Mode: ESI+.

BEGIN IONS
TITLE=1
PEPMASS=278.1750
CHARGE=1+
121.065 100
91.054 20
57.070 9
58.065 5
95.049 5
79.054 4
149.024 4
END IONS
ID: Ion formula C16H24NO3+; adduct and structure open.
Peak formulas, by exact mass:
149.024: C8H5O3+ loss of C8H19N
121.065: C8H9O+ loss of C8H15NO2
95.049: C6H7O+ loss of C10H17NO2
91.054: C7H7+ loss of C9H17NO3
79.054: C6H7+ loss of C10H17NO3
58.065: C3H8N+
57.070: C4H9+

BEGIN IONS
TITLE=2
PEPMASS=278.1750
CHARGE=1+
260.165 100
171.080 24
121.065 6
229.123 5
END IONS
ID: Ion formula C16H24NO3+; adduct and structure open.
Peak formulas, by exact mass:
260.165: C16H22NO2+ loss of H2O
229.123: C15H17O2+ loss of CH7NO
121.065: C8H9O+ loss of C8H15NO2

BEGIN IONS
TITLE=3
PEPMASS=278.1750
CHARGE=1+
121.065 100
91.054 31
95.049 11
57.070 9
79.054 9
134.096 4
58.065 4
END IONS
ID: Ion formula C16H24NO3+; adduct and structure open.
Peak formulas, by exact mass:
134.096: C9H12N+ loss of C7H12O3
121.065: C8H9O+ loss of C8H15NO2
95.049: C6H7O+ loss of C10H17NO2
91.054: C7H7+ loss of C9H17NO3
79.054: C6H7+ loss of C10H17NO3
57.070: C4H9+
